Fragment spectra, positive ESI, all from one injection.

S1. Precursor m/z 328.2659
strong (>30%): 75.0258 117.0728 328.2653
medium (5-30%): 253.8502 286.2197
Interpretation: Formula only (level 4): C19H37NOS, [M+H]+. Eluted at 0.6 min.
Annotated peaks: m/z 75.0258 C3H7S+ | m/z 117.0728 C6H13S+ | m/z 286.2197 C16H32NOS+ | m/z 328.2653 C19H38NOS+ precursor

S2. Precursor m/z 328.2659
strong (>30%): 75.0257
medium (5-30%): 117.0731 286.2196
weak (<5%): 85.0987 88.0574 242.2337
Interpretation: Formula only (level 4): C19H37NOS, [M+H]+. Eluted at 0.6 min.
Annotated peaks: m/z 75.0257 C3H7S+ | m/z 117.0731 C6H13S+ | m/z 286.2196 C16H32NOS+

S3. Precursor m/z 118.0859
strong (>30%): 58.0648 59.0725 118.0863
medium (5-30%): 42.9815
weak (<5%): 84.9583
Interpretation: The ion is C5H12NO2+. Estimated probability 1.00. Eluted at 0.6 min.
Annotated peaks: m/z 58.0648 C3H8N+ | m/z 118.0863 C5H12NO2+ precursor

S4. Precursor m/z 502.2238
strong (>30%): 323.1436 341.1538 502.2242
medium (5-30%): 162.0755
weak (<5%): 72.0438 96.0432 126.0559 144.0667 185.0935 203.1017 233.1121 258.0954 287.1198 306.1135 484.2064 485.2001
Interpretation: Likely formula C18H35N3O13 ([M+H]+, ion C18H36N3O13+). Estimated probability 0.97. Eluted at 0.9 min.
Candidates for C18H35N3O13 [M+H]+, with the chance of each: Chitintriose, NC(C=O)C(O)C(OC1OC(CO)C(OC2OC(CO)C(O)C(O)C2N)C(O)C1N)C(O)CO (17%) | Glucosaminide, NC1C(OC2C(CO)OC(OC3C(CO)OC(O)C(N)C3O)C(N)C2O)OC(CO)C(O)C1O (14%) | not listed (69%)
Annotated peaks: m/z 72.0438 C3H6NO+ | m/z 162.0755 C6H12NO4+ | m/z 306.1135 C7H20N3O10+ | m/z 323.1436 C12H23N2O8+ | m/z 341.1538 C12H25N2O9+ | m/z 502.2242 C18H36N3O13+ precursor

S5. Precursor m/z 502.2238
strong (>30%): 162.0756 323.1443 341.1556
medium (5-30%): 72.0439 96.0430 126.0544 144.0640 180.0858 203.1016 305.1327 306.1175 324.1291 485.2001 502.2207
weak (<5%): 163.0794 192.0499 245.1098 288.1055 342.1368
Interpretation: Likely formula C18H35N3O13 ([M+H]+, ion C18H36N3O13+). Estimated probability 0.97. Eluted at 0.9 min.
Candidates for C18H35N3O13 [M+H]+, with the chance of each: Chitintriose, NC(C=O)C(O)C(OC1OC(CO)C(OC2OC(CO)C(O)C(O)C2N)C(O)C1N)C(O)CO (17%) | Glucosaminide, NC1C(OC2C(CO)OC(OC3C(CO)OC(O)C(N)C3O)C(N)C2O)OC(CO)C(O)C1O (14%) | not listed (69%)
Annotated peaks: m/z 72.0439 C3H6NO+ | m/z 96.0430 C5H6NO+ | m/z 126.0544 C6H8NO2+ | m/z 144.0640 C6H10NO3+ | m/z 162.0756 C6H12NO4+ | m/z 180.0858 C6H14NO5+ | m/z 203.1016 C8H15N2O4+ | m/z 305.1327 C12H21N2O7+ | m/z 306.1175 C12H20NO8+ | m/z 323.1443 C12H23N2O8+ | m/z 324.1291 C12H22NO9+ | m/z 341.1556 C12H25N2O9+ | m/z 502.2207 C18H36N3O13+ precursor

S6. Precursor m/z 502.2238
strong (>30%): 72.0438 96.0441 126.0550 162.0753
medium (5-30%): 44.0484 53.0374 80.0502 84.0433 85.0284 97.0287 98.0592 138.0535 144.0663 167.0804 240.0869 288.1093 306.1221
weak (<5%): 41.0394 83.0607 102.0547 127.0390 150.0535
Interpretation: Likely formula C18H35N3O13 ([M+H]+, ion C18H36N3O13+). Estimated probability 0.97. Eluted at 0.9 min.
Candidates for C18H35N3O13 [M+H]+, with the chance of each: Glucosaminide, NC1C(OC2C(CO)OC(OC3C(CO)OC(O)C(N)C3O)C(N)C2O)OC(CO)C(O)C1O (11%) | Chitintriose, NC(C=O)C(O)C(OC1OC(CO)C(OC2OC(CO)C(O)C(O)C2N)C(O)C1N)C(O)CO (7%) | not listed (82%)
Annotated peaks: m/z 41.0394 C3H5+ | m/z 44.0484 C2H6N+ | m/z 53.0374 C4H5+ | m/z 72.0438 C3H6NO+ | m/z 80.0502 C5H6N+ | m/z 83.0607 C4H7N2+ | m/z 84.0433 C4H6NO+ | m/z 85.0284 C4H5O2+ | m/z 96.0441 C5H6NO+ | m/z 97.0287 C5H5O2+ | m/z 98.0592 C5H8NO+ | m/z 102.0547 C4H8NO2+ | m/z 126.0550 C6H8NO2+ | m/z 127.0390 C6H7O3+ | m/z 138.0535 C7H8NO2+ | m/z 150.0535 C8H8NO2+ | m/z 162.0753 C6H12NO4+ | m/z 167.0804 C8H11N2O2+ | m/z 240.0869 C11H14NO5+

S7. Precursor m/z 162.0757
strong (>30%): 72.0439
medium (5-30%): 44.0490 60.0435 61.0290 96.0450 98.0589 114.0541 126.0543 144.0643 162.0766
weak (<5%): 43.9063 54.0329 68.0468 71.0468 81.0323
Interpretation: The ion is C6H12NO4+. May be an in-source fragment. Estimated probability 0.99. Eluted at 0.9 min.
Annotated peaks: m/z 44.0490 C2H6N+ | m/z 60.0435 C2H6NO+ | m/z 61.0290 C2H5O2+ | m/z 72.0439 C3H6NO+ | m/z 81.0323 C5H5O+ | m/z 96.0450 C5H6NO+ | m/z 98.0589 C5H8NO+ | m/z 114.0541 C5H8NO2+ | m/z 126.0543 C6H8NO2+ | m/z 144.0643 C6H10NO3+ | m/z 162.0766 C6H12NO4+ precursor

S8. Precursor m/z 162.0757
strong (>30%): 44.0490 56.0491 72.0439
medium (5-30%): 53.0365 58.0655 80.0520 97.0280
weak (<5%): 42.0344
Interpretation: The ion is C6H12NO4+. May be an in-source fragment. Estimated probability 1.00. Eluted at 0.9 min.
Annotated peaks: m/z 44.0490 C2H6N+ | m/z 56.0491 C3H6N+ | m/z 58.0655 C3H8N+ | m/z 72.0439 C3H6NO+ | m/z 97.0280 C5H5O2+

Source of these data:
Source: Penicillium atrosanguineum
Mass spectrometer: 6545 Q-TOF LC/MS
Preparation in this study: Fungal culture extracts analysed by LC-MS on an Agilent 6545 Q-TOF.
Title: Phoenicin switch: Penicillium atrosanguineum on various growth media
